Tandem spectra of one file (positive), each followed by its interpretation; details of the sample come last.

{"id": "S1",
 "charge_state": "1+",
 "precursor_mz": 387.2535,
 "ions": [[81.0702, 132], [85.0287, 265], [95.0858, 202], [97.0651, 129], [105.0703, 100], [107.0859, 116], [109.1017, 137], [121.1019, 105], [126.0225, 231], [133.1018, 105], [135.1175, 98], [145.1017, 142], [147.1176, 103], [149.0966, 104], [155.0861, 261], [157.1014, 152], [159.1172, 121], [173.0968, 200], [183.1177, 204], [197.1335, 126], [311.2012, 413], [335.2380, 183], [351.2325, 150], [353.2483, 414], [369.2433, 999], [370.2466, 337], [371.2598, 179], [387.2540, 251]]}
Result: Composition C24H35O4+; not identified further. Likely class: Steroids and steroid derivatives. (p = 1.00). RT = 4.4 min.
Possible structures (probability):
12alpha-hydroxy-3-oxochola-4,6-dien-24-oate, CC(CCC(=O)O)C1CCC2C3C=CC4=CC(=O)CCC4(C)C3CC(O)C12C as [M+H]+: 30%
7alpha,12alpha-dihydroxy-3-oxochol-4-en-24-oate, CC(CCC(=O)O)C1CCC2C3C(O)CC4=CC(=O)CCC4(C)C3CC(O)C12C as [M+H-H2O]+: 5%
not listed: 65%
Annotated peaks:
m/z 387.2540 C24H35O4+ precursor
m/z 369.2433 C24H33O3+ loss of H2O
m/z 351.2325 C24H31O2+ loss of 2 H2O
m/z 311.2012 C21H27O2+ loss of C3H8O2
m/z 197.1335 C15H17+
m/z 183.1177 C14H15+
m/z 173.0968 C12H13O+
m/z 159.1172 C12H15+
m/z 157.1014 C12H13+
m/z 155.0861 C12H11+
m/z 149.0966 C10H13O+
m/z 147.1176 C11H15+
m/z 145.1017 C11H13+
m/z 135.1175 C10H15+
m/z 133.1018 C10H13+
m/z 121.1019 C9H13+
m/z 109.1017 C8H13+
m/z 107.0859 C8H11+
m/z 105.0703 C8H9+
m/z 97.0651 C6H9O+
m/z 95.0858 C7H11+
m/z 85.0287 C4H5O2+
m/z 81.0702 C6H9+

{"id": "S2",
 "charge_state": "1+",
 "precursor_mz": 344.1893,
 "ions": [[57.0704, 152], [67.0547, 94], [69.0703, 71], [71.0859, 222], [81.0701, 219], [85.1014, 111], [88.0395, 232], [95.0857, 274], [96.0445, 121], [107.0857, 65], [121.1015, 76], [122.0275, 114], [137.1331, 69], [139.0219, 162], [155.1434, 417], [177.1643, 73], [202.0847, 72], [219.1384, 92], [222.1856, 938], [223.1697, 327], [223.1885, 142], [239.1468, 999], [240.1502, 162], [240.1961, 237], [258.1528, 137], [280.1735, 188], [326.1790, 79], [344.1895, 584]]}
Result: C17H30NO4S+; most likely C17H29NO4S as [M+H]+. No structure assigned. (p = 0.78). RT = 4.1 min.
Annotated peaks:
m/z 344.1895 C17H30NO4S+ precursor
m/z 326.1790 C17H28NO3S+ loss of H2O
m/z 280.1735 C16H26NOS+ loss of CH2O2 + H2O
m/z 258.1528 C13H24NO2S+ loss of C4H6O2
m/z 240.1961 C14H26NO2+
m/z 239.1468 C14H23OS+
m/z 223.1697 C14H23O2+
m/z 222.1856 C14H24NO+
m/z 219.1384 C14H19O2+
m/z 177.1643 C13H21+
m/z 155.1434 C10H19O+
m/z 139.0219 C7H7OS+
m/z 137.1331 C10H17+
m/z 122.0275 C3H8NO2S+
m/z 121.1015 C9H13+
m/z 107.0857 C8H11+
m/z 96.0445 C5H6NO+
m/z 95.0857 C7H11+
m/z 88.0395 C3H6NO2+
m/z 85.1014 C6H13+
m/z 81.0701 C6H9+
m/z 71.0859 C5H11+
m/z 69.0703 C5H9+
m/z 67.0547 C5H7+
m/z 57.0704 C4H9+

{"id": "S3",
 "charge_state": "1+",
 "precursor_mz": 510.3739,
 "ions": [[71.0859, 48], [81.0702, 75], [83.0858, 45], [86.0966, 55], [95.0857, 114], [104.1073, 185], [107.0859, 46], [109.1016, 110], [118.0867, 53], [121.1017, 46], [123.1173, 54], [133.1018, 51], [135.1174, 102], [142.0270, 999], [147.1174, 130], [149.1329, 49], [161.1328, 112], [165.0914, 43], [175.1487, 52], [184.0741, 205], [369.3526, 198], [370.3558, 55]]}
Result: Composition C29H53NO4P+; not identified further. (p = 1.00). RT = 5.0 min.
Annotated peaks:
m/z 369.3526 C27H45+
m/z 184.0741 C5H15NO4P+
m/z 175.1487 C13H19+
m/z 161.1328 C12H17+
m/z 149.1329 C11H17+
m/z 147.1174 C11H15+
m/z 142.0270 C2H9NO4P+
m/z 135.1174 C10H15+
m/z 133.1018 C10H13+
m/z 123.1173 C9H15+
m/z 121.1017 C9H13+
m/z 109.1016 C8H13+
m/z 107.0859 C8H11+
m/z 104.1073 C5H14NO+
m/z 95.0857 C7H11+
m/z 86.0966 C5H12N+
m/z 83.0858 C6H11+
m/z 81.0702 C6H9+
m/z 71.0859 C5H11+

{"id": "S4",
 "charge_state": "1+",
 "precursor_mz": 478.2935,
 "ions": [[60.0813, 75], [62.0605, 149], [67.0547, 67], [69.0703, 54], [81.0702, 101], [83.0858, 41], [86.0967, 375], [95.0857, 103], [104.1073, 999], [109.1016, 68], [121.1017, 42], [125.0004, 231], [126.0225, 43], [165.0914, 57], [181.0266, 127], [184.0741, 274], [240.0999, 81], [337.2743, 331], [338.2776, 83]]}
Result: Composition C23H45NO7P+; not identified further. Likely class: Glycerophospholipids. (p = 1.00). RT = 5.0 min.
Annotated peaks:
m/z 337.2743 C21H37O3+
m/z 240.0999 C8H19NO5P+
m/z 184.0741 C5H15NO4P+
m/z 181.0266 C5H10O5P+
m/z 165.0914 C10H13O2+
m/z 125.0004 C2H6O4P+
m/z 121.1017 C9H13+
m/z 109.1016 C8H13+
m/z 104.1073 C5H14NO+
m/z 95.0857 C7H11+
m/z 86.0967 C5H12N+
m/z 83.0858 C6H11+
m/z 81.0702 C6H9+
m/z 69.0703 C5H9+
m/z 67.0547 C5H7+
m/z 62.0605 C2H8NO+
m/z 60.0813 C3H10N+

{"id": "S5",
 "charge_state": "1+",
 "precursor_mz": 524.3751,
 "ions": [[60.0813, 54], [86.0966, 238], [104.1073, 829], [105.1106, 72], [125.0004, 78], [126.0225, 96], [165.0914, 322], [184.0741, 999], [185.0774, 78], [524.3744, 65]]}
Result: Composition C26H55NO7P+; not identified further. (p = 1.00). RT = 5.0 min.
Annotated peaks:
m/z 524.3744 C26H55NO7P+ precursor
m/z 184.0741 C5H15NO4P+
m/z 165.0914 C10H13O2+
m/z 125.0004 C2H6O4P+
m/z 104.1073 C5H14NO+
m/z 86.0966 C5H12N+
m/z 60.0813 C3H10N+

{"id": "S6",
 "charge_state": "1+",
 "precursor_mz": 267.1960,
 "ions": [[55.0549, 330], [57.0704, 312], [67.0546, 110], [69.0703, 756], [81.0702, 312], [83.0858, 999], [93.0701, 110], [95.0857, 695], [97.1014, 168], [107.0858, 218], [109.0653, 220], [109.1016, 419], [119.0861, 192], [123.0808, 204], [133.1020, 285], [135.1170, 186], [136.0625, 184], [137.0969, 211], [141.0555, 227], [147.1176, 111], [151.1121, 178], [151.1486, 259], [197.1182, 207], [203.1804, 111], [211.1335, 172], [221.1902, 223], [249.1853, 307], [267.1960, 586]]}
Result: Composition C16H27O3+; not identified further. (p = 0.98). RT = 4.1 min.
Possible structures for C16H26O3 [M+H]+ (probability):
3-[(Z)-4,8-dimethyldec-7-en-3-yl]oxolane-2,5-dione, CCC(C)=CCCC(C)C(CC)C1CC(=O)OC1=O: 25%
3-[(E)-4,6,8-trimethylnon-2-en-2-yl]oxolane-2,5-dione, CC(=CC(C)CC(C)CC(C)C)C1CC(=O)OC1=O: 21%
3-(4,6-dimethyldec-1-en-2-yl)oxolane-2,5-dione, C=C(CC(C)CC(C)CCCC)C1CC(=O)OC1=O: 9%
3-[(E)-2,4,6-trimethylnon-2-enyl]oxolane-2,5-dione, CCCC(C)CC(C)C=C(C)CC1CC(=O)OC1=O: 5%
3-[(E)-dodec-2-enyl]oxolane-2,5-dione, CCCCCCCCCC=CCC1CC(=O)OC1=O: 3%
not listed: 37%
Annotated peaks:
m/z 267.1960 C16H27O3+ precursor
m/z 249.1853 C16H25O2+ loss of H2O
m/z 221.1902 C15H25O+ loss of CH2O2
m/z 211.1335 C12H19O3+ loss of C4H8
m/z 203.1804 C15H23+ loss of CH2O2 + H2O
m/z 197.1182 C11H17O3+ loss of C5H10
m/z 151.1486 C11H19+
m/z 151.1121 C10H15O+
m/z 147.1176 C11H15+
m/z 141.0555 C7H9O3+
m/z 137.0969 C9H13O+
m/z 135.1170 C10H15+
m/z 133.1020 C10H13+
m/z 123.0808 C8H11O+
m/z 119.0861 C9H11+
m/z 109.1016 C8H13+
m/z 109.0653 C7H9O+
m/z 107.0858 C8H11+
m/z 97.1014 C7H13+
m/z 95.0857 C7H11+
m/z 93.0701 C7H9+
m/z 83.0858 C6H11+
m/z 81.0702 C6H9+
m/z 69.0703 C5H9+
m/z 67.0546 C5H7+
m/z 57.0704 C4H9+
m/z 55.0549 C4H7+

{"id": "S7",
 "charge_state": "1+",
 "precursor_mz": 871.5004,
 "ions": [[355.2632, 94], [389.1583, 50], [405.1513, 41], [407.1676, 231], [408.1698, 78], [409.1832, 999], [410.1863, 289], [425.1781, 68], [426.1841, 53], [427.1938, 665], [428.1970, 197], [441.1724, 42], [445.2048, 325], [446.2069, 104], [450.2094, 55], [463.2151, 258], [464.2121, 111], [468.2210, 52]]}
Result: Unknown. RT = 4.3 min

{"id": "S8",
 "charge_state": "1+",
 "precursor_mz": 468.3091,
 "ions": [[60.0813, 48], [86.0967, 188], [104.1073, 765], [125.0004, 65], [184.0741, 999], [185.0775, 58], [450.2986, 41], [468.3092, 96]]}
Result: lysophosphatidylcholine; LPC 14:0; C22H46NO7P; [M+H]+. The spectrum gives chain length, not branching or attachment site. RT = 4.9 min.
Annotated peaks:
m/z 468.3092 C22H47NO7P+ precursor
m/z 450.2986 C22H45NO6P+ loss of H2O
m/z 184.0741 C5H15NO4P+
m/z 125.0004 C2H6O4P+
m/z 104.1073 C5H14NO+
m/z 86.0967 C5H12N+
m/z 60.0813 C3H10N+

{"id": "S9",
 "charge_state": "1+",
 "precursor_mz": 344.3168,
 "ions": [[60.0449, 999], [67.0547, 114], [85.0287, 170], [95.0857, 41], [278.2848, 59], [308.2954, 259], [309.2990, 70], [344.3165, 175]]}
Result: C20H42NO3+; most likely C20H41NO3 as [M+H]+. No structure assigned. (p = 0.96). RT = 5.0 min.
Annotated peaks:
m/z 344.3165 C20H42NO3+ precursor
m/z 308.2954 C20H38NO+ loss of 2 H2O
m/z 278.2848 C19H36N+ loss of CH6O3
m/z 95.0857 C7H11+
m/z 85.0287 C4H5O2+
m/z 67.0547 C5H7+
m/z 60.0449 C2H6NO+

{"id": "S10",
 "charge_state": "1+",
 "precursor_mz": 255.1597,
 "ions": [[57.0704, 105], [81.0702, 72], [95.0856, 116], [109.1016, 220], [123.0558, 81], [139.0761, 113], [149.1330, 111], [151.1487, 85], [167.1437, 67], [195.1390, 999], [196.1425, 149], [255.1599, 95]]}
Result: Composition C14H23O4+; not identified further. (p = 0.99). RT = 4.2 min.
Annotated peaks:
m/z 255.1599 C14H23O4+ precursor
m/z 195.1390 C12H19O2+ loss of C2H4O2
m/z 167.1437 C11H19O+ loss of C3H4O3
m/z 151.1487 C11H19+
m/z 149.1330 C11H17+
m/z 139.0761 C8H11O2+
m/z 109.1016 C8H13+
m/z 95.0856 C7H11+
m/z 81.0702 C6H9+
m/z 57.0704 C4H9+

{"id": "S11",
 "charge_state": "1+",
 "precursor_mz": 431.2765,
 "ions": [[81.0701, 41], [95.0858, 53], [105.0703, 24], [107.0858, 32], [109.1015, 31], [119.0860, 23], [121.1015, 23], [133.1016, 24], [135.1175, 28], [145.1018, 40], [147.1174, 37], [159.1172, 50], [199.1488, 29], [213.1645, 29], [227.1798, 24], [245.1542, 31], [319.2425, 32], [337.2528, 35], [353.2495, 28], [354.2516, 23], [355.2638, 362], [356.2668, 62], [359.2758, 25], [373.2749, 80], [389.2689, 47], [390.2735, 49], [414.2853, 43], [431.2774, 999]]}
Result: Tentative composition C24H40NaO5+. (p = 0.54). RT = 4.2 min.
Annotated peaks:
m/z 431.2774 C24H40NaO5+ precursor
m/z 373.2749 C24H37O3+ loss of H3NaO2
m/z 355.2638 C24H35O2+ loss of H5NaO3
m/z 353.2495 C24H33O2+ loss of H7NaO3
m/z 337.2528 C24H33O+ loss of H7NaO4
m/z 245.1542 C16H21O2+
m/z 227.1798 C17H23+
m/z 213.1645 C16H21+
m/z 199.1488 C15H19+
m/z 159.1172 C12H15+
m/z 147.1174 C11H15+
m/z 145.1018 C11H13+
m/z 135.1175 C10H15+
m/z 133.1016 C10H13+
m/z 121.1015 C9H13+
m/z 119.0860 C9H11+
m/z 109.1015 C8H13+
m/z 107.0858 C8H11+
m/z 105.0703 C8H9+
m/z 95.0858 C7H11+
m/z 81.0701 C6H9+

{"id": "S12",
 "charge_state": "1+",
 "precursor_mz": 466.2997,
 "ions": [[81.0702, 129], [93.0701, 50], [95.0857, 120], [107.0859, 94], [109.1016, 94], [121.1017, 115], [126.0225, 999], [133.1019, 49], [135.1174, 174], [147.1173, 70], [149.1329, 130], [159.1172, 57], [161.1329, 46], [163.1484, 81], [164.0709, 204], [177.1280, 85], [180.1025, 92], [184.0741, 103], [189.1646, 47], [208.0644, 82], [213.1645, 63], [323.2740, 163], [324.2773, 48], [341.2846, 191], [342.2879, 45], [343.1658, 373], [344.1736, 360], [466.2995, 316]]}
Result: Taurolithocholic acid, CC(CCC(=O)NCCS(=O)(=O)O)C1CCC2C3CCC4CC(O)CCC4(C)C3CCC12C or a close isomer (C26H45NO5S, [M+H-H2O]+). (p = 1.00). RT = 4.4 min.
Possible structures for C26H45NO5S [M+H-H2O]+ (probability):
Taurolithocholic acid, CC(CCC(=O)NCCS(=O)(=O)O)C1CCC2C3CCC4CC(O)CCC4(C)C3CCC12C: 10%
CC(CCC(=O)NCCS(=O)(=O)O)C1CCC2C3CCC4CC(O)CCC4(C)C3CC(C)C12: 4%
not listed: 86%
Annotated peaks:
m/z 466.2995 C26H44NO4S+ precursor
m/z 341.2846 C24H37O+
m/z 323.2740 C24H35+
m/z 213.1645 C16H21+
m/z 208.0644 C7H14NO4S+
m/z 189.1646 C14H21+
m/z 184.0741 C9H12O4+•
m/z 180.1025 C10H14NO2+
m/z 177.1280 C12H17O+
m/z 164.0709 C9H10NO2+
m/z 163.1484 C12H19+
m/z 161.1329 C12H17+
m/z 159.1172 C12H15+
m/z 149.1329 C11H17+
m/z 147.1173 C11H15+
m/z 135.1174 C10H15+
m/z 133.1019 C10H13+
m/z 126.0225 C2H8NO3S+
m/z 121.1017 C9H13+
m/z 109.1016 C8H13+
m/z 107.0859 C8H11+
m/z 95.0857 C7H11+
m/z 93.0701 C7H9+
m/z 81.0702 C6H9+

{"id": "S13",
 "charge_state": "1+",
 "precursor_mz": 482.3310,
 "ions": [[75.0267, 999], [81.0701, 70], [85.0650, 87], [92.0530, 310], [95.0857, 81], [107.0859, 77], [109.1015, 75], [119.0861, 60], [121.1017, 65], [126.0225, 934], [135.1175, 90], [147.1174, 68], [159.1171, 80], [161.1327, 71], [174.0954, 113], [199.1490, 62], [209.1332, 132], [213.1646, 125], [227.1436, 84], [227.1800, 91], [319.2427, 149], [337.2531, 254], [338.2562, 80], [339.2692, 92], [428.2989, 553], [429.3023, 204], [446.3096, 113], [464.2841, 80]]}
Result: C27H48NO4S+; most likely C27H47NO4S as [M+H]+. No structure assigned. (p = 0.97). RT = 4.4 min.
Possible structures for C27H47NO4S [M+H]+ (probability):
CSCCNC(=O)CCC(C)C1CCC2C3C(O)CC4CC(O)CCC4(C)C3CC(O)C12C: 47%
CSCCNC(=O)CCC(C)C1CCC2C3C(O)C(O)C4CC(O)CCC4(C)C3CCC12C: 17%
not listed: 36%
Annotated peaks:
m/z 446.3096 C27H44NO2S+ loss of 2 H2O
m/z 428.2989 C27H42NOS+ loss of 3 H2O
m/z 339.2692 C24H35O+
m/z 337.2531 C24H33O+
m/z 319.2427 C24H31+
m/z 227.1800 C17H23+
m/z 227.1436 C16H19O+
m/z 213.1646 C16H21+
m/z 209.1332 C16H17+
m/z 199.1490 C15H19+
m/z 174.0954 C8H16NOS+
m/z 161.1327 C12H17+
m/z 159.1171 C12H15+
m/z 147.1174 C11H15+
m/z 135.1175 C10H15+
m/z 126.0225 C2H8NO3S+
m/z 121.1017 C9H13+
m/z 119.0861 C9H11+
m/z 109.1015 C8H13+
m/z 107.0859 C8H11+
m/z 95.0857 C7H11+
m/z 92.0530 C3H10NS+
m/z 85.0650 C5H9O+
m/z 81.0701 C6H9+
m/z 75.0267 C3H7S+

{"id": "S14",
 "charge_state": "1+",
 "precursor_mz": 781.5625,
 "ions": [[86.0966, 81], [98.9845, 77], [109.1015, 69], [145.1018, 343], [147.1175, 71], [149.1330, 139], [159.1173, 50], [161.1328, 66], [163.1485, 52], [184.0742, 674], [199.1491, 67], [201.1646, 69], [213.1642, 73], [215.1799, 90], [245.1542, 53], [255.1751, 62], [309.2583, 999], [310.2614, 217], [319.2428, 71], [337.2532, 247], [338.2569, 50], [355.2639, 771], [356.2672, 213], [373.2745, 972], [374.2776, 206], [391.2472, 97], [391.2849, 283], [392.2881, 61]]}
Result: Formula C24H38O4, ion [2M+H]+. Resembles 12-Ketolithocholic acid (CC(CCC(=O)O)C1CCC2C3CCC4CC(O)CCC4(C)C3CC(=O)C12C) but not peak for peak; possibly an isomer. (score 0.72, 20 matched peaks). RT = 4.7 min.
Annotated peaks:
m/z 391.2849 C24H39O4+
m/z 373.2745 C24H37O3+
m/z 355.2639 C24H35O2+
m/z 337.2532 C24H33O+
m/z 319.2428 C24H31+
m/z 309.2583 C23H33+
m/z 255.1751 C18H23O+
m/z 245.1542 C16H21O2+
m/z 215.1799 C16H23+
m/z 213.1642 C16H21+
m/z 201.1646 C15H21+
m/z 199.1491 C15H19+
m/z 163.1485 C12H19+
m/z 161.1328 C12H17+
m/z 149.1330 C11H17+
m/z 147.1175 C11H15+

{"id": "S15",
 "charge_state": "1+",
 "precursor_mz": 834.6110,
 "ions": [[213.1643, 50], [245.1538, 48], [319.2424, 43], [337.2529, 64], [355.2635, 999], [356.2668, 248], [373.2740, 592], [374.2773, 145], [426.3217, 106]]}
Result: Composition C48H84NO10+; not identified further. (p = 0.95). RT = 4.2 min.
Annotated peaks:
m/z 426.3217 C24H44NO5+
m/z 373.2740 C24H37O3+
m/z 355.2635 C24H35O2+
m/z 337.2529 C24H33O+
m/z 319.2424 C24H31+
m/z 245.1538 C16H21O2+
m/z 213.1643 C16H21+

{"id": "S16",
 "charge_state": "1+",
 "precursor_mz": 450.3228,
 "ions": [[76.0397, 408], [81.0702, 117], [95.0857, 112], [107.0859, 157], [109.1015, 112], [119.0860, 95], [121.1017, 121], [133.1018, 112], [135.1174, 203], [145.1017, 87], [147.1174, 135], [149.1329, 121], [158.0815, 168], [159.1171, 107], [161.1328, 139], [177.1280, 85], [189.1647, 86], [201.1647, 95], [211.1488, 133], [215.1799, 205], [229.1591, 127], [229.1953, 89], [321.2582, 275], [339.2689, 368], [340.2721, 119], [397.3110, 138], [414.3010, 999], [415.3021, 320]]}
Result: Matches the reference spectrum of Glycoursodeoxycholic acid. Formula C26H43NO5, ion [M+H]+, structure CC(CCC(=O)NCC(=O)O)C1CCC2C3C(O)CC4CC(O)CCC4(C)C3CCC12C. The isomer glycodeoxycholic acid (CC(CCC(=O)NCC(=O)O)C1CCC2C3CCC4CC(O)CCC4(C)C3CC(O)C12C) fits about as well. RT = 4.4 min.
Annotated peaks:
m/z 414.3010 C26H40NO3+ loss of 2 H2O
m/z 339.2689 C24H35O+
m/z 321.2582 C24H33+
m/z 229.1953 C17H25+
m/z 229.1591 C16H21O+
m/z 215.1799 C16H23+
m/z 211.1488 C16H19+
m/z 201.1647 C15H21+
m/z 189.1647 C14H21+
m/z 177.1280 C12H17O+
m/z 161.1328 C12H17+
m/z 159.1171 C12H15+
m/z 158.0815 C7H12NO3+
m/z 149.1329 C11H17+
m/z 147.1174 C11H15+
m/z 145.1017 C11H13+
m/z 135.1174 C10H15+
m/z 133.1018 C10H13+
m/z 121.1017 C9H13+
m/z 119.0860 C9H11+
m/z 109.1015 C8H13+
m/z 107.0859 C8H11+
m/z 95.0857 C7H11+
m/z 81.0702 C6H9+
m/z 76.0397 C2H6NO2+

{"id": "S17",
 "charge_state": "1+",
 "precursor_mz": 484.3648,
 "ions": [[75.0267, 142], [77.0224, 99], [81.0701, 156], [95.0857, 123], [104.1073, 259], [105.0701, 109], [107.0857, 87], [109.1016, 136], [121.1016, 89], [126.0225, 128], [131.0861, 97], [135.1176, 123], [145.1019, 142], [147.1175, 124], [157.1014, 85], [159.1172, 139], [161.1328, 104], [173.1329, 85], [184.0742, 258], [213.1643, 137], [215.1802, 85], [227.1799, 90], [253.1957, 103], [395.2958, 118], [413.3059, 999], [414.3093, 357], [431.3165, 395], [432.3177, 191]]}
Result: Composition C27H50NO6+; not identified further. (p = 0.99). RT = 4.3 min.
Annotated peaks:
m/z 431.3165 C27H43O4+ loss of 2 H2O + NH3
m/z 413.3059 C27H41O3+ loss of H9NO3
m/z 395.2958 C27H39O2+ loss of H11NO4
m/z 253.1957 C19H25+
m/z 227.1799 C17H23+
m/z 215.1802 C16H23+
m/z 213.1643 C16H21+
m/z 184.0742 C9H12O4+•
m/z 173.1329 C13H17+
m/z 161.1328 C12H17+
m/z 159.1172 C12H15+
m/z 157.1014 C12H13+
m/z 147.1175 C11H15+
m/z 145.1019 C11H13+
m/z 135.1176 C10H15+
m/z 131.0861 C10H11+
m/z 121.1016 C9H13+
m/z 109.1016 C8H13+
m/z 107.0857 C8H11+
m/z 105.0701 C8H9+
m/z 95.0857 C7H11+
m/z 81.0701 C6H9+

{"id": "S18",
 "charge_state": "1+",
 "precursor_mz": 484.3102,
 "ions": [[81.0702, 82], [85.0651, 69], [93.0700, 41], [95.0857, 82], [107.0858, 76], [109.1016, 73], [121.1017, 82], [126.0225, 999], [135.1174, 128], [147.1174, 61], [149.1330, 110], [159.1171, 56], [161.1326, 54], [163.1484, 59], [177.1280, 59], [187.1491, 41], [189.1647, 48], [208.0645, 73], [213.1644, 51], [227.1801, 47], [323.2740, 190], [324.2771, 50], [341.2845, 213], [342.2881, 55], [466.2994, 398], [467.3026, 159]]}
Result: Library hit: Taurolithocholic acid; C26H45NO5S; [M+H]+; CC(CCC(=O)NCCS(=O)(=O)O)C1CCC2C3CCC4CC(O)CCC4(C)C3CCC12C. RT = 4.5 min.
Annotated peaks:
m/z 466.2994 C26H44NO4S+ loss of H2O
m/z 341.2845 C24H37O+
m/z 323.2740 C24H35+
m/z 227.1801 C17H23+
m/z 213.1644 C16H21+
m/z 208.0645 C7H14NO4S+ (*C(C)CCC(=O)NCCS(=O)(=O)O)
m/z 189.1647 C14H21+
m/z 187.1491 C14H19+
m/z 177.1280 C12H17O+
m/z 163.1484 C12H19+
m/z 161.1326 C12H17+
m/z 159.1171 C12H15+
m/z 149.1330 C11H17+
m/z 147.1174 C11H15+
m/z 135.1174 C10H15+
m/z 126.0225 C2H8NO3S+
m/z 121.1017 C9H13+
m/z 109.1016 C8H13+
m/z 107.0858 C8H11+
m/z 95.0857 C7H11+
m/z 93.0700 C7H9+
m/z 85.0651 C5H9O+
m/z 81.0702 C6H9+

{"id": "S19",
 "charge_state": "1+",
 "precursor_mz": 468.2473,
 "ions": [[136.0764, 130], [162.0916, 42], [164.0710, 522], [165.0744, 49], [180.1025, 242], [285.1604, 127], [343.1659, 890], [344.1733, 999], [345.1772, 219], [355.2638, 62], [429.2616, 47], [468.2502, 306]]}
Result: No confident match or formula. RT = 4.4 min

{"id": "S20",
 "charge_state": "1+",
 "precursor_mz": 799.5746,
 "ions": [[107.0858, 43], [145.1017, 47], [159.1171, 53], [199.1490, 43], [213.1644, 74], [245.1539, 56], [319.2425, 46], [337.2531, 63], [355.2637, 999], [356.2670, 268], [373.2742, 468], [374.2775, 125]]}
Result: Composition C48H79O9+; not identified further. Another ion of the same compound would help confirm this. (p = 0.96). RT = 4.2 min.
Annotated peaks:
m/z 373.2742 C24H37O3+
m/z 355.2637 C24H35O2+
m/z 337.2531 C24H33O+
m/z 319.2425 C24H31+
m/z 245.1539 C16H21O2+
m/z 213.1644 C16H21+
m/z 199.1490 C15H19+
m/z 159.1171 C12H15+
m/z 145.1017 C11H13+
m/z 107.0858 C8H11+

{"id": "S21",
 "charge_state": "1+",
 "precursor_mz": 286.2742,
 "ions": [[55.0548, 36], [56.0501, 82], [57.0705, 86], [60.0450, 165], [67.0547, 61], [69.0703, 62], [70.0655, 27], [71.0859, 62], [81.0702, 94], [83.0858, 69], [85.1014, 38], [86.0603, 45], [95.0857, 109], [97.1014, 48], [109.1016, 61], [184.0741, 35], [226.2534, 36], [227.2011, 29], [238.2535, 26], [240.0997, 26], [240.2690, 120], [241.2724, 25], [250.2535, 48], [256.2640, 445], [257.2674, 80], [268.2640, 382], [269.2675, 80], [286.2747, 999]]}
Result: C17H36NO2+; most likely C17H35NO2 as [M+H]+. No structure assigned. (p = 0.75). RT = 5.0 min.
Annotated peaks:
m/z 286.2747 C17H36NO2+ precursor
m/z 268.2640 C17H34NO+ loss of H2O
m/z 256.2640 C16H34NO+ loss of CH2O
m/z 250.2535 C17H32N+ loss of 2 H2O
m/z 240.2690 C16H34N+ loss of CH2O2
m/z 238.2535 C16H32N+ loss of CH4O2
m/z 227.2011 C14H27O2+ loss of C3H9N
m/z 226.2534 C15H32N+ loss of C2H4O2
m/z 109.1016 C8H13+
m/z 97.1014 C7H13+
m/z 95.0857 C7H11+
m/z 86.0603 C4H8NO+
m/z 85.1014 C6H13+
m/z 83.0858 C6H11+
m/z 81.0702 C6H9+
m/z 71.0859 C5H11+
m/z 70.0655 C4H8N+
m/z 69.0703 C5H9+
m/z 67.0547 C5H7+
m/z 60.0450 C2H6NO+
m/z 57.0705 C4H9+
m/z 56.0501 C3H6N+
m/z 55.0548 C4H7+

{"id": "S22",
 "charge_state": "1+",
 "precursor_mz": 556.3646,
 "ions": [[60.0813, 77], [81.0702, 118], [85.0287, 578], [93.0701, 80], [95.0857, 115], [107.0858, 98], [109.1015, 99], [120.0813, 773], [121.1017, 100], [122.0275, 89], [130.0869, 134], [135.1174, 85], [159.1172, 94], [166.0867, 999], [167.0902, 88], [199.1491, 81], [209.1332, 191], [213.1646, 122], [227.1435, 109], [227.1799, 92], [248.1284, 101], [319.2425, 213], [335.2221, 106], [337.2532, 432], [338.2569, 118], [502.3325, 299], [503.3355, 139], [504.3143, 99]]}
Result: C33H49NO6, [M+H]+: Phe-CA or an isomer (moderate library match). CC(CCC(=O)NC(Cc1ccccc1)C(=O)O)C1CCC2C3C(O)CC4CC(O)CCC4(C)C3CC(O)C12C The isomer Phe-gMCA (CC(CCC(=O)NC(Cc1ccccc1)C(=O)O)C1CCC2C3C(O)C(O)C4CC(O)CCC4(C)C3CCC12C) fits about as well. RT = 4.6 min.
Annotated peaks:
m/z 502.3325 C33H44NO3+ loss of 3 H2O
m/z 337.2532 C24H33O+
m/z 319.2425 C24H31+
m/z 248.1284 C14H18NO3+
m/z 227.1799 C17H23+
m/z 227.1435 C16H19O+
m/z 213.1646 C16H21+
m/z 209.1332 C16H17+
m/z 199.1491 C15H19+
m/z 166.0867 C9H12NO2+
m/z 159.1172 C12H15+
m/z 120.0813 C8H10N+
m/z 107.0858 C8H11+
m/z 95.0857 C7H11+

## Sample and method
Organism or sample type: Mus musculus
MS platform: Q-Exactive
Preparation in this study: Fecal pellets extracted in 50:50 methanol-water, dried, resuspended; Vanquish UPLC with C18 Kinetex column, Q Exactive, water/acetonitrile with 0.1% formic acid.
Material: feces
Title: assorted dataset
